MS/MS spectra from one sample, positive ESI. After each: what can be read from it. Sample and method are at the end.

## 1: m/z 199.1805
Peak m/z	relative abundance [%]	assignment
69.0703	3
72.0450	4
74.0970	100	C4H12N+
83.0859	7	C6H11+
100.0761	34	C5H10NO+ loss of C6H13N
117.1026	3
176.9319	3
193.9474	6
194.9436	24
199.1807	25	precursor
Interpretation: Ion C11H23N2O+, likely [M+H]+ of C11H22N2O; structure open. Likely class: Organic carbonic acids and derivatives. Observed at 155 s.
Chance of each structure for C11H22N2O [M+H]+: 20% 3-cyclohexyl-1,1-diethylurea, CCN(CC)C(=O)NC1CCCCC1; 80% not listed

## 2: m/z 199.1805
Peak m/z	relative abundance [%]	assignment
55.0550	4	C4H7+
72.0451	7	C3H6NO+
74.0970	100	C4H12N+
83.0861	8	C6H11+
100.0760	30	C5H10NO+ loss of C6H13N
171.1217	3
176.9333	3
193.9476	8
194.9436	19
199.1803	25	precursor
Interpretation: Ion C11H23N2O+, likely [M+H]+ of C11H22N2O; structure open. Observed at 134 s.
Chance of each structure for C11H22N2O [M+H]+: 20% 3-cyclohexyl-1,1-diethylurea, CCN(CC)C(=O)NC1CCCCC1; 80% not listed

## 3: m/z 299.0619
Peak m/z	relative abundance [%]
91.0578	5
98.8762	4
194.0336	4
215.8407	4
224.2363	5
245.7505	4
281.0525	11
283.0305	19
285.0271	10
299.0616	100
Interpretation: No annotation. Observed at 169 s.

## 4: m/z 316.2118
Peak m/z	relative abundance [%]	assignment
62.0607	6	C2H8NO+
81.0704	7	C6H9+
84.0811	4
102.0917	100	C5H12NO+
115.0394	5	C5H7O3+
123.1169	21	C9H15+
128.1069	4	C7H14NO+
316.2111	18	precursor
Interpretation: Ion C16H30NO5+, likely [M+H]+ of C16H29NO5; structure open. Likely class: Fatty Acyls. Observed at 155 s.
Chance of each structure for C16H29NO5 [M+H]+: 11% COC(=O)CCC(=O)OCCN1C(C)(C)CC(O)CC1(C)C; 3% CC1(C)CC(OC(=O)CCCC(=O)O)CC(C)(C)N1CCO (in silico); 3% COC(=O)CCC(=O)OC1CC(C)(C)N(CCO)C(C)(C)C1 (in silico); 83% not listed

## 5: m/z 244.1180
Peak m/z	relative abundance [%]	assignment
69.0705	23	C5H9+
85.0291	7	C4H5O2+
86.0969	19	C5H12N+
130.0499	18	C5H8NO3+
142.0500	66	C6H8NO3+
156.0660	5	C7H10NO3+ loss of C4H8O2
169.0861	62	C9H13O3+ loss of C2H5NO2
198.1124	100	C10H16NO3+ loss of CH2O2
225.0107	5
244.1176	57	precursor
Interpretation: Ion C11H18NO5+, likely [M+H]+ of C11H17NO5; structure open. Observed at 151 s.
Chance of each structure for C11H17NO5 [M+H]+: 37% CC(C)CC(C(=O)O)N1CC(C(=O)O)CC1=O; 5% CCC(C)C(C(=O)O)N1CC(C(=O)O)CC1=O; 58% not listed

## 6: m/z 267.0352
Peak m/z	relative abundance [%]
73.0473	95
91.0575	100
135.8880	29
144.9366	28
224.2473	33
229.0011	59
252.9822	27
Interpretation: No annotation. Observed at 131 s.

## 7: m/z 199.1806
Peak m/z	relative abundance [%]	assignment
55.0547	4
69.0705	3
72.0447	6	C3H6NO+
74.0970	100	C4H12N+
83.0861	10	C6H11+
100.0760	33	C5H10NO+ loss of C6H13N
176.9348	2
193.9471	6
194.9436	23
199.1806	26	precursor
Interpretation: Ion C11H23N2O+, likely [M+H]+ of C11H22N2O; structure open. Observed at 161 s.
Chance of each structure for C11H22N2O [M+H]+: 20% 3-cyclohexyl-1,1-diethylurea, CCN(CC)C(=O)NC1CCCCC1; 80% not listed

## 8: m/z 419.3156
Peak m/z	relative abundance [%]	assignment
50.0255	6
57.0705	45	C4H9+
71.0862	100	C5H11+
80.8993	6
85.1015	52	C6H13+
149.0234	82	C8H5O3+
160.8170	6
220.9823	14
Interpretation: Formula only (level 4): ion C26H43O4+; adduct uncertain. Observed at 154 s.

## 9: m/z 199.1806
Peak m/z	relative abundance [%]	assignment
55.0550	2
72.0451	5	C3H6NO+
74.0970	100	C4H12N+
83.0862	7	C6H11+
100.0760	31	C5H10NO+ loss of C6H13N
117.1023	2
193.9471	8
194.9436	20
199.1805	26	precursor
Interpretation: Ion C11H23N2O+, likely [M+H]+ of C11H22N2O; structure open. Observed at 166 s.
Chance of each structure for C11H22N2O [M+H]+: 20% 3-cyclohexyl-1,1-diethylurea, CCN(CC)C(=O)NC1CCCCC1; 80% not listed

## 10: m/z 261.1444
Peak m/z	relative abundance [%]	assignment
69.0705	4
84.0449	40	C4H6NO+
86.0969	100	C5H12N+
130.0500	15	C5H8NO3+
132.1020	40	C6H14NO2+
170.1174	4	C9H16NO2+ loss of C2H5NO3
198.1124	16	C10H16NO3+ loss of CH5NO2
244.1179	9	C11H18NO5+ loss of NH3
261.1445	4	precursor
Interpretation: Level 2: gamma-Glutamylleucine | C11H20N2O5 | [M+H]+ | O=C(O)C(N)CCC(=O)NC(CC(C)C)C(=O)O No standard was run, so an isomer is possible. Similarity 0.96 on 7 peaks. Observed at 136 s.

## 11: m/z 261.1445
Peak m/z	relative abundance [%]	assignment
84.0450	45	C4H6NO+
86.0607	3	C4H8NO+
86.0970	100	C5H12N+
130.0501	14	C5H8NO3+
132.1021	43	C6H14NO2+
142.0499	4	C6H8NO3+
169.0860	2	C9H13O3+ loss of C2H8N2O2
198.1126	15	C10H16NO3+ loss of CH5NO2
244.1180	9	C11H18NO5+ loss of NH3
261.1446	4	precursor
Interpretation: Putatively gamma-Glutamylleucine (C11H20N2O5, [M+H]+): CC(C)CC(NC(=O)CCC(N)C(=O)O)C(=O)O Regioisomers cannot be ruled out by MS2. Observed at 150 s.

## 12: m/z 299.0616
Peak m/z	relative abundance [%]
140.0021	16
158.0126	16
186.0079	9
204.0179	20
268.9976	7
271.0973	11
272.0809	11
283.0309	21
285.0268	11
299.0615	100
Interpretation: No annotation. Observed at 147 s.

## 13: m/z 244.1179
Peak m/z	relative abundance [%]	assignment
69.0705	27	C5H9+
73.0654	9	C4H9O+
85.0289	10	C4H5O2+
86.0970	24	C5H12N+
130.0501	18	C5H8NO3+
142.0500	65	C6H8NO3+
156.0655	6	C7H10NO3+ loss of C4H8O2
169.0859	55	C9H13O3+ loss of C2H5NO2
198.1126	100	C10H16NO3+ loss of CH2O2
244.1179	58	precursor
Interpretation: Ion C11H18NO5+, likely [M+H]+ of C11H17NO5; structure open. Observed at 140 s.
Chance of each structure for C11H17NO5 [M+H]+: 37% CC(C)CC(C(=O)O)N1CC(C(=O)O)CC1=O; 5% CCC(C)C(C(=O)O)N1CC(C(=O)O)CC1=O; 58% not listed

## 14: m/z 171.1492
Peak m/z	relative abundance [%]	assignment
55.0550	11	C4H7+
69.0705	2
72.0450	88	C3H6NO+ loss of C6H13N
83.0861	29	C6H11+ loss of C3H8N2O
89.0714	100	C3H9N2O+ loss of C6H10
147.9572	2
165.9873	2
171.1493	91	precursor
Interpretation: Ion C9H19N2O+, likely [M+H]+ of C9H18N2O; structure open. Observed at 132 s.
Chance of each structure for C9H18N2O [M+H]+: 28% 3-Cyclohexyl-1,1-dimethylurea, CN(C)C(=O)NC1CCCCC1; 72% not listed

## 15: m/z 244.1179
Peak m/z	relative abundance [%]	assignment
69.0705	51	C5H9+
84.0450	7	C4H6NO+
85.0288	7	C4H5O2+
86.0969	18	C5H12N+
115.0749	7	C6H11O2+
130.0500	72	C5H8NO3+
142.0497	10	C6H8NO3+
198.1124	100	C10H16NO3+ loss of CH2O2
198.1328	6
244.1182	40	precursor
Interpretation: Ion C11H18NO5+, likely [M+H]+ of C11H17NO5; structure open. Observed at 135 s.

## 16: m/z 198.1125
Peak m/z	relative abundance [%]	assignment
69.0706	10	C5H9+
84.0452	15	C4H6NO+
86.0605	100	C4H8NO+
96.0448	22	C5H6NO+
114.0552	88	C5H8NO2+ loss of C5H8O
142.0500	57	C6H8NO3+ loss of C4H8
152.1071	61	C9H14NO+ loss of CH2O2
169.0862	10	C9H13O3+ loss of CH3N
170.1176	28	C9H16NO2+ loss of CO
198.1108	15	precursor
Interpretation: The ion is C10H16NO3+. Observed at 141 s.

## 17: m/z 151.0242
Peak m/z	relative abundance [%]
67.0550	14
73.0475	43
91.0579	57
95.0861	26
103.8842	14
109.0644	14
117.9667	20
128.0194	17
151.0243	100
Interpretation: Unknown. Observed at 151 s.

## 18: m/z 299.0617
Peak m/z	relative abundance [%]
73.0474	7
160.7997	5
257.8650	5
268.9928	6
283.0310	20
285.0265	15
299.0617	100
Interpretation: Not annotated. Observed at 158 s.

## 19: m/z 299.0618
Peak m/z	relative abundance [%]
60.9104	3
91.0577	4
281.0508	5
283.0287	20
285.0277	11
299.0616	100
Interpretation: Unassigned. Observed at 163 s.

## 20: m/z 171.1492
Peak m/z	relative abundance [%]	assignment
55.0550	11	C4H7+
72.0450	89	C3H6NO+ loss of C6H13N
83.0861	23	C6H11+ loss of C3H8N2O
89.0714	100	C3H9N2O+ loss of C6H10
141.9707	3
165.9865	2
171.1492	86	precursor
Interpretation: Ion C9H19N2O+, likely [M+H]+ of C9H18N2O; structure open. Observed at 159 s.
Chance of each structure for C9H18N2O [M+H]+: 28% 3-Cyclohexyl-1,1-dimethylurea, CN(C)C(=O)NC1CCCCC1; 72% not listed

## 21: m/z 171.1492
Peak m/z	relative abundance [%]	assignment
55.0549	9	C4H7+
72.0450	85	C3H6NO+ loss of C6H13N
83.0860	25	C6H11+ loss of C3H8N2O
89.0714	100	C3H9N2O+ loss of C6H10
148.9763	2
171.1492	89	precursor
Interpretation: Ion C9H19N2O+, likely [M+H]+ of C9H18N2O; structure open. Observed at 154 s.
Chance of each structure for C9H18N2O [M+H]+: 28% 3-Cyclohexyl-1,1-dimethylurea, CN(C)C(=O)NC1CCCCC1; 72% not listed

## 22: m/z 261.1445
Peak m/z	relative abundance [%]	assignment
84.0449	45	C4H6NO+
86.0605	2	C4H8NO+
86.0969	100	C5H12N+
130.0500	15	C5H8NO3+
132.1020	43	C6H14NO2+
142.0500	4	C6H8NO3+
169.0859	2	C9H13O3+ loss of C2H8N2O2
198.1125	16	C10H16NO3+ loss of CH5NO2
244.1180	10	C11H18NO5+ loss of NH3
261.1445	4	precursor
Interpretation: gamma-Glutamylleucine, C11H20N2O5, [M+H]+, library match (level 2). SMILES CC(C)CC(NC(=O)CCC(N)C(=O)O)C(=O)O Stereochemistry is not determined. Observed at 155 s.

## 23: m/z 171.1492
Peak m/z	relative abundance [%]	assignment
55.0549	10	C4H7+
72.0449	86	C3H6NO+ loss of C6H13N
83.0860	24	C6H11+ loss of C3H8N2O
89.0714	100	C3H9N2O+ loss of C6H10
141.9700	3
171.1492	85	precursor
Interpretation: Ion C9H19N2O+, likely [M+H]+ of C9H18N2O; structure open. Observed at 143 s.
Chance of each structure for C9H18N2O [M+H]+: 28% 3-Cyclohexyl-1,1-dimethylurea, CN(C)C(=O)NC1CCCCC1; 72% not listed

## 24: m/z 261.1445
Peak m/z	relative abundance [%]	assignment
84.0449	43	C4H6NO+
86.0969	100	C5H12N+
130.0500	12	C5H8NO3+
132.1020	36	C6H14NO2+
142.0502	3	C6H8NO3+
170.1175	3	C9H16NO2+ loss of C2H5NO3
198.1124	16	C10H16NO3+ loss of CH5NO2
244.1179	8	C11H18NO5+ loss of NH3
261.1445	3	precursor
Interpretation: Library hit: gamma-Glutamylleucine; C11H20N2O5; [M+H]+; C(=O)(O)C(CC(C)C)NC(=O)CCC(N)C(=O)O. A positional isomer or stereoisomer could give the same spectrum. Observed at 161 s.

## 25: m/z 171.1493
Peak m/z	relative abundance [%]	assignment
55.0548	9	C4H7+
72.0450	86	C3H6NO+ loss of C6H13N
83.0860	24	C6H11+ loss of C3H8N2O
89.0714	100	C3H9N2O+ loss of C6H10
148.9766	2
171.1492	87	precursor
Interpretation: Ion C9H19N2O+, likely [M+H]+ of C9H18N2O; structure open. Observed at 170 s.
Chance of each structure for C9H18N2O [M+H]+: 28% 3-Cyclohexyl-1,1-dimethylurea, CN(C)C(=O)NC1CCCCC1; 72% not listed

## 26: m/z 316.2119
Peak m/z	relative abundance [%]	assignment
62.0607	7	C2H8NO+
81.0704	9	C6H9+
84.0812	3
102.0917	100	C5H12NO+
115.0393	4	C5H7O3+
123.1170	22	C9H15+
128.1072	5	C7H14NO+
316.2116	17	precursor
Interpretation: Ion C16H30NO5+, likely [M+H]+ of C16H29NO5; structure open. Likely class: Fatty Acyls. Observed at 160 s.
Chance of each structure for C16H29NO5 [M+H]+: 11% COC(=O)CCC(=O)OCCN1C(C)(C)CC(O)CC1(C)C; 3% CC1(C)CC(OC(=O)CCCC(=O)O)CC(C)(C)N1CCO (in silico); 3% COC(=O)CCC(=O)OC1CC(C)(C)N(CCO)C(C)(C)C1 (in silico); 83% not listed

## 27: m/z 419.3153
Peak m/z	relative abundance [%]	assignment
57.0705	64	C4H9+
60.9988	6
71.0861	99	C5H11+
85.1019	45	C6H13+
149.0234	100	C8H5O3+
154.1374	8
220.9885	12
312.3429	6
324.9610	6
Interpretation: Ion C26H43O4+; neutral C26H42O4, RDBE 6; structure open. Observed at 144 s.

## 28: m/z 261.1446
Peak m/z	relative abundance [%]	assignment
84.0449	46	C4H6NO+
86.0970	100	C5H12N+
130.0501	13	C5H8NO3+
132.1021	44	C6H14NO2+
142.0501	3	C6H8NO3+
170.1179	3	C9H16NO2+ loss of C2H5NO3
198.1129	14	C10H16NO3+ loss of CH5NO2
244.1172	9
261.1435	4	precursor
Interpretation: gamma-Glutamylleucine, C11H20N2O5, [M+H]+, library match (level 2). SMILES CC(C)CC(NC(=O)CCC(N)C(=O)O)C(=O)O Stereochemistry is not determined. Observed at 171 s.

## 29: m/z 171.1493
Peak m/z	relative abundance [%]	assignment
55.0550	9	C4H7+
72.0450	89	C3H6NO+ loss of C6H13N
83.0861	28	C6H11+ loss of C3H8N2O
89.0714	100	C3H9N2O+ loss of C6H10
165.9869	2
171.1492	84	precursor
Interpretation: Ion C9H19N2O+, likely [M+H]+ of C9H18N2O; structure open. Observed at 164 s.
Chance of each structure for C9H18N2O [M+H]+: 28% 3-Cyclohexyl-1,1-dimethylurea, CN(C)C(=O)NC1CCCCC1; 72% not listed

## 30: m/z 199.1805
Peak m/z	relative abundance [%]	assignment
55.0548	4
69.0702	2
72.0450	7	C3H6NO+
74.0970	100	C4H12N+
83.0860	7	C6H11+
100.0760	27	C5H10NO+ loss of C6H13N
176.9327	3
193.9475	5
194.9438	22
199.1806	21	precursor
Interpretation: Ion C11H23N2O+, likely [M+H]+ of C11H22N2O; structure open. Likely class: Organic carbonic acids and derivatives. Observed at 139 s.
Chance of each structure for C11H22N2O [M+H]+: 20% 3-cyclohexyl-1,1-diethylurea, CCN(CC)C(=O)NC1CCCCC1; 80% not listed

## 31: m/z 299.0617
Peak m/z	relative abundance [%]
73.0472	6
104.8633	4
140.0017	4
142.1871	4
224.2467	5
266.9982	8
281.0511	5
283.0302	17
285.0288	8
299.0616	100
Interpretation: Unknown. Observed at 136 s.

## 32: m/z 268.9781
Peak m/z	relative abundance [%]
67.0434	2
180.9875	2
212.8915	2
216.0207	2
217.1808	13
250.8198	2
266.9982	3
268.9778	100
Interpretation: Unknown. Observed at 142 s.

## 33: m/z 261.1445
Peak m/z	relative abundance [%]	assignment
84.0449	44	C4H6NO+
86.0969	100	C5H12N+
130.0500	14	C5H8NO3+
132.1020	39	C6H14NO2+
142.0495	3	C6H8NO3+
170.1178	3	C9H16NO2+ loss of C2H5NO3
198.1125	16	C10H16NO3+ loss of CH5NO2
244.1181	10	C11H18NO5+ loss of NH3
261.1444	3	precursor
Interpretation: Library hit: gamma-Glutamylleucine; C11H20N2O5; [M+H]+; CC(C)CC(NC(=O)CCC(N)C(=O)O)C(=O)O. Isomers are not excluded. Observed at 166 s.

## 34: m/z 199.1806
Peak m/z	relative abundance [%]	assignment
55.0551	3
69.0708	2
72.0450	5	C3H6NO+
74.0970	100	C4H12N+
83.0862	7	C6H11+
100.0762	32	C5H10NO+ loss of C6H13N
153.1117	2
193.9477	7
194.9435	23
199.1805	20	precursor
Interpretation: Ion C11H23N2O+, likely [M+H]+ of C11H22N2O; structure open. Observed at 150 s.
Chance of each structure for C11H22N2O [M+H]+: 20% 3-cyclohexyl-1,1-diethylurea, CCN(CC)C(=O)NC1CCCCC1; 80% not listed

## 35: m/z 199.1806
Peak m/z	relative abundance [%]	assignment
55.0548	3
69.0703	4	C5H9+
72.0449	6	C3H6NO+
74.0970	100	C4H12N+
83.0859	7	C6H11+
100.0761	29	C5H10NO+ loss of C6H13N
176.9326	3
193.9471	6
194.9435	24
199.1807	24	precursor
Interpretation: Ion C11H23N2O+, likely [M+H]+ of C11H22N2O; structure open. Observed at 172 s.
Chance of each structure for C11H22N2O [M+H]+: 20% 3-cyclohexyl-1,1-diethylurea, CCN(CC)C(=O)NC1CCCCC1; 80% not listed

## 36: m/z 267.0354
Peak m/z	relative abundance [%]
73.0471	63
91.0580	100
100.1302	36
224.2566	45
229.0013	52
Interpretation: No annotation. Observed at 145 s.

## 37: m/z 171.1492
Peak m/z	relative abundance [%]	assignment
55.0550	8	C4H7+
72.0450	85	C3H6NO+ loss of C6H13N
83.0861	28	C6H11+ loss of C3H8N2O
89.0715	100	C3H9N2O+ loss of C6H10
141.9704	3
171.1493	90	precursor
Interpretation: Ion C9H19N2O+, likely [M+H]+ of C9H18N2O; structure open. Observed at 148 s.
Chance of each structure for C9H18N2O [M+H]+: 28% 3-Cyclohexyl-1,1-dimethylurea, CN(C)C(=O)NC1CCCCC1; 72% not listed

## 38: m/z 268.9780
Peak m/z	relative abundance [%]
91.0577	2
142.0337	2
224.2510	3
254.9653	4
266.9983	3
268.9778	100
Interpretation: Unassigned. Observed at 131 s.

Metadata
Organism: Mastigocladus laminosus SAG 4.84
MS platform: Q Exactive HF
Preparation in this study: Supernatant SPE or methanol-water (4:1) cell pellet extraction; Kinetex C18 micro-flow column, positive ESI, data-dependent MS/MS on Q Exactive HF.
Sample metadata: extract: methanol-water (4:1); method: C18 reverse phase, positive ESI, Q Exactive HF; material: cell pellet
Title: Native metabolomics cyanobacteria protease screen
Keywords: Native metabolomics, Cyanobacteria, Protease, Inhibitor
Accession: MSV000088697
